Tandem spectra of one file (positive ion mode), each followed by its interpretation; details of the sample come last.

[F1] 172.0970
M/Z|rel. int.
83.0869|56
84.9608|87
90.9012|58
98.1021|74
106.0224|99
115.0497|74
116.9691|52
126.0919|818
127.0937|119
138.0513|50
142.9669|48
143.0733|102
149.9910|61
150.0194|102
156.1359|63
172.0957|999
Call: Likely formula C8H13NO3 ([M+H]+, ion C8H14NO3+). Estimated probability 0.98. It comes off at 2.2 min.
Chance of each structure for C8H13NO3 [M+H]+: Levetiracetam acid, CCC(C(=O)O)N1CCCC1=O, p=0.39; other, p=0.61
Peak assignments: 126.0919: C7H12NO+ (loss of CH2O2); 172.0957: C8H14NO3+ precursor

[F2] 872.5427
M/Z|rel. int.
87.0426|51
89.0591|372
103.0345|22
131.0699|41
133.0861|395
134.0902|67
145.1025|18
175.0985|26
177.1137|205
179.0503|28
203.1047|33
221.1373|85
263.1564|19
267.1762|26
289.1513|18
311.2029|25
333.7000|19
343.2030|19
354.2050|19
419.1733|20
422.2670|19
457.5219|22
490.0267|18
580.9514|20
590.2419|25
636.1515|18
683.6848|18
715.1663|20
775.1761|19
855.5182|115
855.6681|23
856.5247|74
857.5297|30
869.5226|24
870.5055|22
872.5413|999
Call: The ion is C38H82NO20+. Estimated probability 0.97. It comes off at 3.3 min.
Peak assignments: 89.0591: C4H9O2+; 131.0699: C6H11O3+; 221.1373: C10H21O5+; 343.2030: C25H27O+; 354.2050: C22H28NO3+; 419.1733: C15H31O13+; 422.2670: C27H36NO3+; 855.5182: C38H79O20+ (loss of NH3); 872.5413: C38H82NO20+ precursor

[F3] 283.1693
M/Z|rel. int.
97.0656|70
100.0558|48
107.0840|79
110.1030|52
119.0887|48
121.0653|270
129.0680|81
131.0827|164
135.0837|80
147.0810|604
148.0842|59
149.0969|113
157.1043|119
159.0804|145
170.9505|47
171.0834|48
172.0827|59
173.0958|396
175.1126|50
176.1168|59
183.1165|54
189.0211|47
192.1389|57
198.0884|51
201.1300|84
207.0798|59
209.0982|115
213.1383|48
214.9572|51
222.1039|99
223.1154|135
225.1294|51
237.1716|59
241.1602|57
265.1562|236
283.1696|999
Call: The ion is C19H23O2+. Estimated probability 1.00. It comes off at 3.6 min.
Chance of each structure: Testolactone, CC12CCC3C(CCC4=CC(=O)C=CC43C)C1CCC(=O)O2 as [M+H-H2O]+, p=0.30; CC12C=CC(=O)C=C1CCC1C2CCC2(C)C(=O)C=CC12 as [M+H]+, p=0.13; Androsta-1, 4, 6-triene-3, 17-dione, CC12C=CC(=O)C=C1C=CC1C2CCC2(C)C(=O)CCC12 as [M+H]+, p=0.10; CC12C=CC(=O)C=C1CCC1C2C(O)CC2(C)C(=O)CCC12 as [M+H-H2O]+, p=0.10; other, p=0.37
Peak assignments: 97.0656: C6H9O+ (loss of C13H14O); 121.0653: C8H9O+ (loss of C11H14O); 147.0810: C10H11O+ (loss of C9H12O); 159.0804: C11H11O+ (loss of C8H12O); 173.0958: C12H13O+ (loss of C7H10O); 183.1165: C14H15+ (loss of C5H8O2); 222.1039: C16H14O+•; 283.1696: C19H23O2+ precursor

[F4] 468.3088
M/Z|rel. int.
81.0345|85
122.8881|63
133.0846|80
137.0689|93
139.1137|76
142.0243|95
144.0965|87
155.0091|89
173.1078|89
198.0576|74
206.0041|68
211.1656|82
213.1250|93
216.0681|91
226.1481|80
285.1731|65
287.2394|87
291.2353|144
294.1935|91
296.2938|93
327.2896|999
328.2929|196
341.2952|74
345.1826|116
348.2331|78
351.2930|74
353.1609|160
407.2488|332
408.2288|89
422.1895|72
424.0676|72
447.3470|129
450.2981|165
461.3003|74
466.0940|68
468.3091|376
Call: The ion is C22H47NO7P+. Estimated probability 0.98. It comes off at 6.0 min.
Peak assignments: 155.0091: C3H8O5P+; 213.1250: C8H22O4P+; 296.2938: C19H38NO+ (loss of C3H9O6P); 327.2896: C20H39O3+ (loss of C2H8NO4P); 450.2981: C22H45NO6P+ (loss of H2O); 468.3091: C22H47NO7P+ precursor

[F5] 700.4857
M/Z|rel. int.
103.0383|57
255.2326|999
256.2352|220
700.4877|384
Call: Likely formula C34H66O13 ([M+NH4]+, ion C34H70NO13+). Estimated probability 0.91. It comes off at 6.9 min.
Chance of each structure for C34H66O13 [M+NH4]+: CCCCCCCCCCCCCC(=O)OCCOCCOCCOCCOCCOCCOCCOCCOCCOCC(=O)O (in silico), p=0.22; other, p=0.78
Peak assignments: 103.0383: C4H7O3+; 255.2326: C16H31O2+; 700.4877: C34H70NO13+ precursor

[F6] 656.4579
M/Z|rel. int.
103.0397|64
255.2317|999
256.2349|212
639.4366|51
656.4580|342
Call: Likely formula C32H62O12 ([M+NH4]+, ion C32H66NO12+). Estimated probability 0.99. It comes off at 6.9 min.
Chance of each structure for C32H62O12 [M+NH4]+: CCCCCCCCCCCCCC(=O)OCCOCCOCCOCCOCCOCCOCCOCCOCC(=O)O (in silico), p=0.19; other, p=0.81
Peak assignments: 103.0397: C4H7O3+; 255.2317: C16H31O2+; 656.4580: C32H66NO12+ precursor

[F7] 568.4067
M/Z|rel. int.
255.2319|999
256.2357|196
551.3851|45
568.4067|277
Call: Likely formula C28H54O10 ([M+NH4]+, ion C28H58NO10+). Estimated probability 0.99. It comes off at 6.9 min.
Chance of each structure for C28H54O10 [M+NH4]+: CCCCCCCCCCCCCC(=O)OCCOCCOCCOCCOCCOCCOCC(=O)O (in silico), p=0.19; CCCCCCCCCCCCCC(=O)OCCOCC(OCCO)C1OCC(OCCO)C1OCCO (in silico), p=0.04; other, p=0.77
Peak assignments: 255.2319: C16H31O2+; 568.4067: C28H58NO10+ precursor

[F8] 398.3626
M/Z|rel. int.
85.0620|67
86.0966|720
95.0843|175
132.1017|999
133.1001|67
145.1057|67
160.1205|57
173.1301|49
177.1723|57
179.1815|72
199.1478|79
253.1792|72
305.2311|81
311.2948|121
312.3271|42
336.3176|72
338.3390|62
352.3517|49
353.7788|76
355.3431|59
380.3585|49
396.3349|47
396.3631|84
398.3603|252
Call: Likely formula C24H47NO3 ([M+H]+, ion C24H48NO3+). Class: Carboxylic acids and derivatives. Estimated probability 0.94. It comes off at 8.1 min.
Chance of each structure for C24H47NO3 [M+H]+: 4-methyl-2-(octadecanoylamino)pentanoic acid, CCCCCCCCCCCCCCCCCC(=O)NC(CC(C)C)C(=O)O, p=0.35; 3-methyl-2-(octadecanoylamino)pentanoic acid, CCCCCCCCCCCCCCCCCC(=O)NC(C(=O)O)C(C)CC, p=0.05; other, p=0.60
Peak assignments: 86.0966: C5H12N+; 95.0843: C7H11+; 132.1017: C6H14NO2+; 199.1478: C15H19+ (loss of C9H29NO3); 311.2948: C20H39O2+ (loss of C4H9NO); 312.3271: C20H42NO+ (loss of C4H6O2); 338.3390: C22H44NO+ (loss of C2H4O2); 398.3603: C24H48NO3+ precursor

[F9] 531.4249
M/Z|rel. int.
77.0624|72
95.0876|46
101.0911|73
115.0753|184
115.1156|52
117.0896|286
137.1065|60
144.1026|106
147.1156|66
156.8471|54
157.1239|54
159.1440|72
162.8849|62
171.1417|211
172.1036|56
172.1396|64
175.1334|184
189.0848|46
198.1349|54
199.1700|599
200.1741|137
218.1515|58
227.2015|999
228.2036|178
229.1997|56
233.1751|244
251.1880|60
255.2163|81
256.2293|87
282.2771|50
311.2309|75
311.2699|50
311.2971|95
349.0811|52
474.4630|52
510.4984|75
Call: The ion is C30H59O7+. Estimated probability 0.94. It comes off at 8.8 min.
Peak assignments: 115.0753: C6H11O2+; 147.1156: C11H15+; 175.1334: C9H19O3+; 199.1700: C12H23O2+; 227.2015: C14H27O2+; 233.1751: C12H25O4+

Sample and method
Source: Homo sapiens
Instrument: maXis
Study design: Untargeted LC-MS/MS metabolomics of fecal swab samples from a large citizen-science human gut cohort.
Material: feces
Extract: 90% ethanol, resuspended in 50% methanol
Title: AmericanGut3K dataset
